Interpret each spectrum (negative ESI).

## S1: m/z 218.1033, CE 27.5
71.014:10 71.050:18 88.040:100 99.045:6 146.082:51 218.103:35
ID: Assigned ions: 146.082 C6H12NO3-, 99.045 C5H7O2-, 88.040 C3H6NO2-, 71.050 C4H7O-, 71.014 C3H3O2-. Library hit: pantothenic acid; C9H17NO5; [M-H]-; CC(C)(CO)C(O)C(=O)NCCC(=O)O. Class: Organooxygen compounds.

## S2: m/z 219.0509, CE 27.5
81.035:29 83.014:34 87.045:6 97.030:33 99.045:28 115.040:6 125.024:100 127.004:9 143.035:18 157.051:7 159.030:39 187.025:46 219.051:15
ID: Peaks explained: 187.025 C7H7O6-, 159.030 C6H7O5-, 125.024 C6H5O3-, 97.030 C5H5O2-, 83.014 C4H3O2-, 81.035 C5H5O-. Ion formula C8H11O7-; adduct and structure open. Class: Carboxylic acids and derivatives. Estimated probability 1.00.

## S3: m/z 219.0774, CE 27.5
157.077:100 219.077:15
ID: Ion C11H11N2O3-, likely [M-H]- of C11H12N2O3; structure open. Estimated probability 0.99.
Candidates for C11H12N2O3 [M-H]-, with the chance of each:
O=C(O)C1CC2(O)c3ccccc3NC2N1: 0.30
Oxindolylalanine, NC(CC1C(=O)Nc2ccccc21)C(=O)O: 0.20
O=C(O)C1CC2c3ccccc3NOC2N1: 0.06
something else: 0.44

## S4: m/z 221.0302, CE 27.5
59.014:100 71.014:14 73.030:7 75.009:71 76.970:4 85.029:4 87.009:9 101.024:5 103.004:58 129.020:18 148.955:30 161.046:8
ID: Fragment formulas: 129.020 C5H5O4-, 103.004 C3H3O4-, 87.009 C3H3O3-, 75.009 C2H3O3-, 71.014 C3H3O2-, 59.014 C2H3O2-. Ion C7H9O8-, likely [M-H]- of C7H10O8; structure open. Estimated probability 0.97.

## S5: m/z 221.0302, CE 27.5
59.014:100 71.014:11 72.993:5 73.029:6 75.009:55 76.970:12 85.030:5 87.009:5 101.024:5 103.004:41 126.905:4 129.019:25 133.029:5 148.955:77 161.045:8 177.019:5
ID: Assigned ions: 103.004 C3H3O4-, 75.009 C2H3O3-, 59.014 C2H3O2-. Ion C7H9O8-, likely [M-H]- of C7H10O8; structure open. Estimated probability 0.97.

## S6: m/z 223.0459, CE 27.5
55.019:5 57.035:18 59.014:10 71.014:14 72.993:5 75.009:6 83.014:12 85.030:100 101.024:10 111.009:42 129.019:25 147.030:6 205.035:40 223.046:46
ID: Peaks explained: 205.035 C7H9O7-, 111.009 C5H3O3-, 85.030 C4H5O2-. Ion C7H11O8-, likely [M-H]- of C7H12O8; structure open. Class: Organooxygen compounds. Estimated probability 1.00.
Candidates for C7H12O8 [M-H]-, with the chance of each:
2,3,5-trihydroxy-4-methoxyhexanedioic acid, COC(C(O)C(=O)O)C(O)C(O)C(=O)O: 0.40
2,3,5,6-tetrahydroxyheptanedioic acid, O=C(O)C(O)C(O)CC(O)C(O)C(=O)O: 0.05
2,3,4,5-tetrahydroxy-3-methylhexanedioic acid, CC(O)(C(O)C(=O)O)C(O)C(O)C(=O)O: 0.04
2,3,4,5-tetrahydroxy-2-methylhexanedioic acid, CC(O)(C(=O)O)C(O)C(O)C(O)C(=O)O: 0.03
something else: 0.48

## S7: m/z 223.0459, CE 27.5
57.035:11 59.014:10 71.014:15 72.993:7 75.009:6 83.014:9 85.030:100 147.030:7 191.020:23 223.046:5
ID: Ion C7H11O8-, likely [M-H]- of C7H12O8; structure open. Estimated probability 1.00.

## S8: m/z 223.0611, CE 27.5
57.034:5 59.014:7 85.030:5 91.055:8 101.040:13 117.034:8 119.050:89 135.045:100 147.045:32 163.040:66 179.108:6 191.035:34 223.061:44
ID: Main product ions: 163.040 C9H7O3-, 135.045 C8H7O2-, 119.050 C8H7O-. Ion formula C11H11O5-; adduct and structure open. Estimated probability 0.99.

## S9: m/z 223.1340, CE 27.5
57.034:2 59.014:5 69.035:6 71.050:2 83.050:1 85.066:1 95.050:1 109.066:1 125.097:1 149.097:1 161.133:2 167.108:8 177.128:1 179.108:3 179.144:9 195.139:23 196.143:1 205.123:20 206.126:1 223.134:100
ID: Peaks explained: 205.123 C13H17O2-, 195.139 C12H19O2-, 179.144 C12H19O-, 167.108 C10H15O2-, 69.035 C4H5O-, 59.014 C2H3O2-. Ion formula C13H19O3-; adduct and structure open. Class: Fatty Acyls. Estimated probability 1.00.

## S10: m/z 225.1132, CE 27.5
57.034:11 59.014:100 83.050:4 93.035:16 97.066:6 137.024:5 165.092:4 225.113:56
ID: Ion C12H17O4-, likely [M-H]- of C12H18O4; structure open. Estimated probability 0.93.
Candidates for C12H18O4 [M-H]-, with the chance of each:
12-hydroxyjasmonic acid, O=C(O)CC1CCC(=O)C1CC=CCCO: 0.40
4'-hydroxyjasmonic acid, CC(O)C=CCC1C(=O)CCC1CC(=O)O: 0.06
something else: 0.54

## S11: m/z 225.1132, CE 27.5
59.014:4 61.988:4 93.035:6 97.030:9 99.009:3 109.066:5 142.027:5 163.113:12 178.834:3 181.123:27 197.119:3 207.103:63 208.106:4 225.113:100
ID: Fragment formulas: 207.103 C12H15O3-, 181.123 C11H17O2-, 163.113 C11H15O-, 97.030 C5H5O2-. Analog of 5-(4-methyl-5-oxo-2H-furan-3-yl)pentanoic acid (CC1=C(CCCCC(=O)O)COC1=O); mass difference +28.0313, +C2H4. That gives C12H18O4 ([M-H]-). The link is tentative.

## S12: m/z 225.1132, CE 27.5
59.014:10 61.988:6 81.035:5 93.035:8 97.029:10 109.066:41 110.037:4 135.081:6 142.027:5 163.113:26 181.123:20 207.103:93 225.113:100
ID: Main product ions: 207.103 C12H15O3-, 109.066 C7H9O-. Ion C12H17O4-, likely [M-H]- of C12H18O4; structure open. Estimated probability 0.97.
Candidates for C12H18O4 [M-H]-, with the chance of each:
7-(2-hydroxy-5-oxocyclopenten-1-yl)heptanoic acid, O=C(O)CCCCCCC1=C(O)CCC1=O: 0.16
6-(2-formyl-5-oxocyclopentyl)hexanoic acid, O=CC1CCC(=O)C1CCCCCC(=O)O: 0.07
7-(4-hydroxy-5-oxocyclopenten-1-yl)heptanoic acid, O=C(O)CCCCCCC1=CCC(O)C1=O: 0.03
something else: 0.74

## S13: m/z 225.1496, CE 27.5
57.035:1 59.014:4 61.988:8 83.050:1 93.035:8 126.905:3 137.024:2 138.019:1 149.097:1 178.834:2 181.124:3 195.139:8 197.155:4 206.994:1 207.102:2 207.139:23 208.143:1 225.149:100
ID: Assigned ions: 207.139 C13H19O2-, 197.155 C12H21O2-, 195.139 C12H19O2-, 181.124 C11H17O2-, 93.035 C6H5O-, 59.014 C2H3O2-. Ion formula C13H21O3-; adduct and structure open. Estimated probability 1.00.

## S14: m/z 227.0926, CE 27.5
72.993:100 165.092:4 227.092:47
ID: Peaks explained: 165.092 C10H13O2-, 72.993 C2HO3-. Ion formula C11H15O5-; adduct and structure open. Estimated probability 1.00.

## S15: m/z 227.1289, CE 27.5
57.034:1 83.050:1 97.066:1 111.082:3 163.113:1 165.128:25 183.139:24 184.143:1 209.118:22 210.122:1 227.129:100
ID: Main product ions: 209.118 C12H17O3-, 183.139 C11H19O2-, 165.128 C11H17O-, 111.082 C7H11O-, 97.066 C6H9O-, 57.034 C3H5O-. Ion C12H19O4-, likely [M-H]- of C12H20O4; structure open. Class: Fatty Acyls. Estimated probability 0.99.

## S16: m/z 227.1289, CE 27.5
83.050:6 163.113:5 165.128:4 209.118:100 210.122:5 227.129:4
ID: Main product ions: 209.118 C12H17O3-, 165.128 C11H17O-, 163.113 C11H15O-, 83.050 C5H7O-. Ion C12H19O4-, likely [M-H]- of C12H20O4; structure open. Estimated probability 0.99.

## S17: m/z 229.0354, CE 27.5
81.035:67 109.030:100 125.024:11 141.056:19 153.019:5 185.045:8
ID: Main product ions: 141.056 C7H9O3-, 109.030 C6H5O2-, 81.035 C5H5O-. Ion C9H9O7-, likely [M-H]- of C9H10O7; structure open. Estimated probability 0.98.
Candidates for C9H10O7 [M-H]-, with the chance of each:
COC(=O)CC1C(=O)OC(=O)C1CC(=O)O: 0.20
COC(=O)CC(C=CC(=O)C(=O)O)C(=O)O (in silico): 0.09
something else: 0.71

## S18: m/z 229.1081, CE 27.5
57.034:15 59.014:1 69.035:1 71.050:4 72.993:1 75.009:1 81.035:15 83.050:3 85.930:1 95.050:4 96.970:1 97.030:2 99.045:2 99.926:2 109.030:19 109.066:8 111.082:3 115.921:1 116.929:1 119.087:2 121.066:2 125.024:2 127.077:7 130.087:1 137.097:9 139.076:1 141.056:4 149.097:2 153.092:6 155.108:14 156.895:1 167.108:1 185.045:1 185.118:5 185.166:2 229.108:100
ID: Peaks explained: 109.030 C6H5O2-, 81.035 C5H5O-. Ion C11H17O5-, likely [M-H]- of C11H18O5; structure open. Estimated probability 0.95.

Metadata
Study organism: Begonia cucullata
Mass spectrometer: Q Exactive
Dataset: Reference metabolome of Begonia cucullata, several tissues, redundant spectra removed
